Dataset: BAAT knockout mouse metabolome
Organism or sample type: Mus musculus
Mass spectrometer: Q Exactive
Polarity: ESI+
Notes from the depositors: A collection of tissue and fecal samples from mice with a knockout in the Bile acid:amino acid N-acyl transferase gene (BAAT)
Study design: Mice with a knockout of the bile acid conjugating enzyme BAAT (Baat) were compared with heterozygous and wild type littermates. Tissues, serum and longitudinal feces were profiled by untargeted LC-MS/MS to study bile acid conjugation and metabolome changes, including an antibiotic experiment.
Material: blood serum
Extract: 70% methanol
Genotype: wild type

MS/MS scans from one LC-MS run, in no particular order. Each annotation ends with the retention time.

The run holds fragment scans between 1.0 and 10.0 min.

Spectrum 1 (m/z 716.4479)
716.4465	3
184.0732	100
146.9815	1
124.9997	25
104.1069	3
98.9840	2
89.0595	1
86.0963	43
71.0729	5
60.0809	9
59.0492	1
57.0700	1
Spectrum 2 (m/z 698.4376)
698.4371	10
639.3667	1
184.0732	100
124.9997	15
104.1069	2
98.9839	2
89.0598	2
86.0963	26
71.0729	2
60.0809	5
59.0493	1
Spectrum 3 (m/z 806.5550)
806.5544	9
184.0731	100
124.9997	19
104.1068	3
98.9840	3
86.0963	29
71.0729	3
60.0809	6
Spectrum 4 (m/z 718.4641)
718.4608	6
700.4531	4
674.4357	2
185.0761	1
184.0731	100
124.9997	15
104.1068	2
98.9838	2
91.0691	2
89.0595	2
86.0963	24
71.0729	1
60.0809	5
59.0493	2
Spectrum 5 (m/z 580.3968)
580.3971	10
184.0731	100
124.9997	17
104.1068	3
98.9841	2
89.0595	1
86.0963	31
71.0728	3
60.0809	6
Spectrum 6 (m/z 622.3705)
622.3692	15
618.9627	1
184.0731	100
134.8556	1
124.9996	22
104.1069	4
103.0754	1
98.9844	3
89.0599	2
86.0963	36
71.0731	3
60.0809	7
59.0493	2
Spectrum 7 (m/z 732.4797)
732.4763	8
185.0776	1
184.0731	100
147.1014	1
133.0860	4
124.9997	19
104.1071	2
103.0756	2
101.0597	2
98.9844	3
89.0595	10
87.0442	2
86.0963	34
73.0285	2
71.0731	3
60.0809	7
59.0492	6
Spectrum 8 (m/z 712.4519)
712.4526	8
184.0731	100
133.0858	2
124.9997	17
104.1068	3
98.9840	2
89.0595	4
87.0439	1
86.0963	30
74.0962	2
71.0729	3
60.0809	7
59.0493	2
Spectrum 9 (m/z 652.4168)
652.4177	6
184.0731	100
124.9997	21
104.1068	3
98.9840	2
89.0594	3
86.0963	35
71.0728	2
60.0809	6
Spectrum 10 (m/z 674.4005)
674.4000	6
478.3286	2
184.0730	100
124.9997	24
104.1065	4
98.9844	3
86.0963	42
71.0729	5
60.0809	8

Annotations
1 (716.4479): Ion formula C35H68NNaO10P+; adduct and structure open. Another ion of the same compound would help confirm this. Observed at 512 s.
Peak formulas, by exact mass: 716.4465: C35H68NNaO10P+ (precursor); 86.0963: C5H12N+; 60.0809: C3H10N+
2 (698.4376): Ion formula C35H66NNaO9P+; adduct and structure open. Another ion of the same compound would help confirm this. Observed at 511 s.
Peak formulas, by exact mass: 698.4371: C35H66NNaO9P+ (precursor); 86.0963: C5H12N+; 60.0809: C3H10N+
3 (806.5550): Ion formula C42H81NO11P+; adduct and structure open. Observed at 509 s.
Peak formulas, by exact mass: 806.5544: C42H81NO11P+ (precursor); 184.0731: C5H15NO4P+; 124.9997: C2H6O4P+; 86.0963: C5H12N+; 60.0809: C3H10N+
4 (718.4641): Formula only (level 4): C37H68NO10P, [M+H]+. Observed at 516 s.
Peak formulas, by exact mass: 718.4608: C37H69NO10P+ (precursor); 184.0731: C5H15NO4P+; 124.9997: C2H6O4P+; 86.0963: C5H12N+; 60.0809: C3H10N+
5 (580.3968): Ion formula C29H59NO8P+; adduct and structure open. Observed at 485 s.
Peak formulas, by exact mass: 580.3971: C29H59NO8P+ (precursor); 184.0731: C5H15NO4P+; 124.9997: C2H6O4P+; 86.0963: C5H12N+; 60.0809: C3H10N+
6 (622.3705): Ion formula C30H57NO10P+; adduct and structure open. Observed at 468 s.
Peak formulas, by exact mass: 622.3692: C30H57NO10P+ (precursor); 184.0731: C5H15NO4P+; 124.9996: C2H6O4P+; 104.1069: C5H14NO+; 86.0963: C5H12N+; 60.0809: C3H10N+
7 (732.4797): Tentative composition C38H71NO10P+. Another ion of the same compound would help confirm this. Observed at 525 s.
Peak formulas, by exact mass: 732.4763: C38H71NO10P+ (precursor); 184.0731: C5H15NO4P+; 124.9997: C2H6O4P+; 86.0963: C5H12N+; 60.0809: C3H10N+; 59.0492: C3H7O+
8 (712.4519): Ion formula C38H67NO9P+; adduct and structure open. Observed at 514 s.
Peak formulas, by exact mass: 712.4526: C38H67NO9P+ (precursor); 184.0731: C5H15NO4P+; 124.9997: C2H6O4P+; 86.0963: C5H12N+; 60.0809: C3H10N+
9 (652.4168): Ion formula C32H63NO10P+; adduct and structure open. Likely class: Glycerophospholipids. Observed at 475 s.
Peak formulas, by exact mass: 652.4177: C32H63NO10P+ (precursor); 184.0731: C5H15NO4P+; 124.9997: C2H6O4P+; 86.0963: C5H12N+; 60.0809: C3H10N+
10 (674.4005): Ion formula C32H62NNaO10P+; adduct and structure open. Another ion of the same compound would help confirm this. Observed at 476 s.
Peak formulas, by exact mass: 674.4000: C32H62NNaO10P+ (precursor); 86.0963: C5H12N+; 60.0809: C3H10N+
